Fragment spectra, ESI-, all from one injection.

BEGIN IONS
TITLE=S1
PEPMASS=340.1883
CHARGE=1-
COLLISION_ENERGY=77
116.0721 999 C5H10NO2-
130.0879 383 C6H12NO2-
223.1094 244 C11H15N2O3-
296.1975 331 C15H26N3O3-
340.1891 232 C16H26N3O5- (precursor)
END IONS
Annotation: Ion formula C16H26N3O5-; adduct and structure open. (p = 0.99). RT = 2.2 min

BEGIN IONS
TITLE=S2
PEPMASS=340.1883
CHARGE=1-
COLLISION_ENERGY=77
82.0300 114 C4H4NO-
116.0719 999 C5H10NO2-
125.0381 69
127.0516 100 C5H7N2O2-
130.0875 461 C6H12NO2-
155.0824 83 C7H11N2O2-
180.1039 99 C10H14NO2-
183.1147 83 C9H15N2O2-
185.1656 167 C10H21N2O-
223.1091 345 C11H15N2O3-
229.1539 99
296.1994 299
340.1884 394 C16H26N3O5- (precursor)
END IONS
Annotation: Ion formula C16H26N3O5-; adduct and structure open. (p = 0.99). RT = 2.2 min

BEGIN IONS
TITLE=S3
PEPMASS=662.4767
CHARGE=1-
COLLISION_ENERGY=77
78.9592 177 O3P-
140.0122 60 C2H7NO4P-
196.0399 31
227.2017 999 C14H27O2-
254.2205 21
255.2332 365 C16H31O2-
452.2788 42 C21H43NO7P-
END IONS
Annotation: PE 14:0_16:0, C35H70NO8P, [M-H]-; phosphatidylethanolamine by its class-specific fragments. RT = 2.2 min

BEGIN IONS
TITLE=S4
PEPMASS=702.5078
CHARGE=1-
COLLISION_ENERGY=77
78.9592 186 O3P-
140.0121 58 C2H7NO4P-
196.0385 36
253.2184 39
255.2330 368 C16H31O2-
267.2332 999 C17H31O2-
281.2493 32
END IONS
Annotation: Head-group and chain ions give phosphatidylethanolamine: PE 16:0_17:1, C38H74NO8P, [M-H]-. RT = 2.3 min

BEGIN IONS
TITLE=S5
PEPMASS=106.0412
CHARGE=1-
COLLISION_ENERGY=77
41.0146 999
64.0193 86 C4H2N-
65.0147 133 C3HN2-
106.0413 521 C5H4N3- (precursor)
END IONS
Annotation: Ion formula C5H4N3-; adduct and structure open. Possibly formed in the source. (p = 1.00). RT = 2.2 min

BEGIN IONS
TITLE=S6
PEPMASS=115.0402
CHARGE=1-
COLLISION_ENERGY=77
71.0141 387 C3H3O2-
71.0504 339 C4H7O-
115.0406 999 C5H7O3- (precursor)
END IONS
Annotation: Likely formula C5H8O3 ([M-H]-, ion C5H7O3-). (p = 0.98). RT = 2.2 min.
Chance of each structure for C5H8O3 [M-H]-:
  Levulinic acid, CC(=O)CCC(=O)O, p=0.25
  3-hydroxycyclobutane-1-carboxylic acid, O=C(O)C1CC(O)C1, p=0.11
  5-oxopentanoate, O=CCCCC(=O)O, p=0.09
  none of these, p=0.55

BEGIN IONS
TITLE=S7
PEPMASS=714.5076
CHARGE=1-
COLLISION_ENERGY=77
78.9591 136 O3P-
140.0120 51 C2H7NO4P-
196.0384 33
253.2174 999 C16H29O2-
267.2332 39
279.2331 24
281.2486 467 C18H33O2-
478.2955 21
END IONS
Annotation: Head-group and chain ions give phosphatidylethanolamine: PE 16:1_18:1, C39H74NO8P, [M-H]-. Double-bond positions are not determined. RT = 2.2 min

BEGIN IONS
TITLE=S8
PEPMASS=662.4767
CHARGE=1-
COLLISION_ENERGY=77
78.9590 151 O3P-
123.1450 24
140.0123 59 C2H7NO4P-
196.0387 39
227.2017 999 C14H27O2-
255.2330 356 C16H31O2-
356.3630 25
END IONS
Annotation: PE 14:0_16:0, C35H70NO8P, [M-H]-; phosphatidylethanolamine by its class-specific fragments. RT = 2.3 min

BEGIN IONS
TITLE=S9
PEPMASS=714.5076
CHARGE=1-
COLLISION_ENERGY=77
78.9591 147 O3P-
140.0122 59 C2H7NO4P-
196.0385 23
253.2175 999 C16H29O2-
267.2332 42 C17H31O2-
279.2328 29
281.2488 499 C18H33O2-
478.2950 24
END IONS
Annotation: Fragments are those of a phosphatidylethanolamine. Mass fits PE 16:1_18:1, C39H74NO8P, as [M-H]-. RT = 2.3 min

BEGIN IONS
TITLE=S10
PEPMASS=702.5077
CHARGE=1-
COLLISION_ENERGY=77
78.9592 137 O3P-
140.0120 60 C2H7NO4P-
196.0386 35
253.2172 38
255.2330 387 C16H31O2-
267.2332 999 C17H31O2-
281.2488 29
END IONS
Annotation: phosphatidylethanolamine; PE 16:0_17:1; C38H74NO8P; [M-H]-. RT = 2.2 min

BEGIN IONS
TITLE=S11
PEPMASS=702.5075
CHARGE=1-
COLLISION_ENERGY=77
78.9591 151 O3P-
140.0123 69 C2H7NO4P-
196.0381 26
253.2177 34
255.2331 355 C16H31O2-
267.2331 999 C17H31O2-
END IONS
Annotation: [M-H]- of PE 16:0_17:1, C38H74NO8P (rule-based lipid annotation). Chain lengths come from the fragments; sn-positions and double-bond positions are open. RT = 2.2 min

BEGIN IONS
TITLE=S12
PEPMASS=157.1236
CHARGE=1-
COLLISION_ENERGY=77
59.0140 986 C2H3O2-
112.9223 206
130.0414 119
157.1235 999 C9H17O2- (precursor)
END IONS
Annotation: Likely formula C9H18O2 ([M-H]-, ion C9H17O2-). (p = 0.98). RT = 2.2 min.
Chance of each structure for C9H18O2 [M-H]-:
  3,5,5-trimethyl-hexanoic acid, CC(CC(=O)O)CC(C)(C)C, p=0.33
  Heptyl acetate, CCCCCCCOC(C)=O, p=0.03
  none of these, p=0.64

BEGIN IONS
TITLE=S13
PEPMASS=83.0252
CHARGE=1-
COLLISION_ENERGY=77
40.0067 150
41.0146 528
41.9986 137 CNO-
68.0020 98 C2N2O-•
76.0108 101
77.9271 99
83.0252 999 C3H3N2O- (precursor)
END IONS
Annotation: Likely formula C3H4N2O ([M-H]-, ion C3H3N2O-). (p = 0.95). RT = 2.3 min.
Chance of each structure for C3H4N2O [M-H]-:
  N-cyanoacetamide, CC(=O)NC#N, p=0.43
  none of these, p=0.57

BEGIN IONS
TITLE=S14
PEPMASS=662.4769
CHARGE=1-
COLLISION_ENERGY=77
78.9590 145 O3P-
140.0130 31
155.0494 20
196.0374 24
227.2019 999 C14H27O2-
255.2331 404 C16H31O2-
END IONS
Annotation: Head-group and chain ions give phosphatidylethanolamine: PE 14:0_16:0, C35H70NO8P, [M-H]-. RT = 2.2 min

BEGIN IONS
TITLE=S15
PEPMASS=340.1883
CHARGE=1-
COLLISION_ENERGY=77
95.1027 90
103.0165 105
112.0408 120 C5H6NO2-
116.0717 999 C5H10NO2-
127.0515 176 C5H7N2O2-
130.0871 560 C6H12NO2-
180.1032 231 C10H14NO2-
183.1141 107 C9H15N2O2-
185.1659 189 C10H21N2O-
204.8673 93
223.1094 440 C11H15N2O3-
296.1996 207
340.1880 463 C16H26N3O5- (precursor)
END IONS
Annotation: Likely formula C16H27N3O5 ([M-H]-, ion C16H26N3O5-). (p = 0.96). RT = 2.3 min

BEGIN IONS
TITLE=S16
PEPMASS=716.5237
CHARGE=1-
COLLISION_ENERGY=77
78.9591 185 O3P-
140.0118 48 C2H7NO4P-
196.0380 32
253.2173 70 C16H29O2-
254.2211 31
255.2331 415 C16H31O2-
281.2487 999 C18H33O2-
282.2525 21
283.2594 22
END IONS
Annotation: Lipid: PE 16:0_18:1 (C39H76NO8P, [M-H]-). RT = 2.2 min

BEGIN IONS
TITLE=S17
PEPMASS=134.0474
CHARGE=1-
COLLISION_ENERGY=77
65.0146 22 C3HN2-
68.0252 10
79.9577 8
80.9653 45
92.0254 30 C4H2N3-
107.0366 99 C4H3N4-
134.0474 999 C5H4N5- (precursor)
END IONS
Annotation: Best structure, with high confidence: Adenine, Nc1nc[nH]c2ncnc1-2 (C5H5N5, [M-H]-). (p = 0.92). RT = 2.3 min.
Chance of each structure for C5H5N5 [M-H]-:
  Adenine, Nc1nc[nH]c2ncnc1-2, p=0.92
  none of these, p=0.08

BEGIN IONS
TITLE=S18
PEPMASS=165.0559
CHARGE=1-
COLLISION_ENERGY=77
72.9934 298 C2HO3-
93.0347 241 C6H5O-
119.0506 393 C8H7O-
147.0454 999 C9H7O2-
165.0571 419 C9H9O3- (precursor)
END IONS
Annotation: Ion formula C9H9O3-; adduct and structure open. (p = 1.00). RT = 2.3 min

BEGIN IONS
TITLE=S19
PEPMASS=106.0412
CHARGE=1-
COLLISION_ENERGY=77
41.0146 649
65.0147 141 C3HN2-
67.0823 72
78.0322 72
106.0412 999 C5H4N3- (precursor)
END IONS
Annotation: Ion formula C5H4N3-; adduct and structure open. Possibly formed in the source. (p = 0.96). RT = 2.3 min

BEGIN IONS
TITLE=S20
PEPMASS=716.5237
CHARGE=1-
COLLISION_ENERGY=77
78.9591 183 O3P-
140.0120 58 C2H7NO4P-
196.0387 31
253.2177 84 C16H29O2-
254.2208 38
255.2331 416 C16H31O2-
281.2488 999 C18H33O2-
283.2616 24
END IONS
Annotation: Head-group and chain ions give phosphatidylethanolamine: PE 16:0_18:1, C39H76NO8P, [M-H]-. Chain lengths come from the fragments; sn-positions and double-bond positions are open. RT = 2.3 min

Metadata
Instrument: Thermo Orbitrap Exploris 240
Run type: pooled QC
Sample: material: Bacterial cells
Data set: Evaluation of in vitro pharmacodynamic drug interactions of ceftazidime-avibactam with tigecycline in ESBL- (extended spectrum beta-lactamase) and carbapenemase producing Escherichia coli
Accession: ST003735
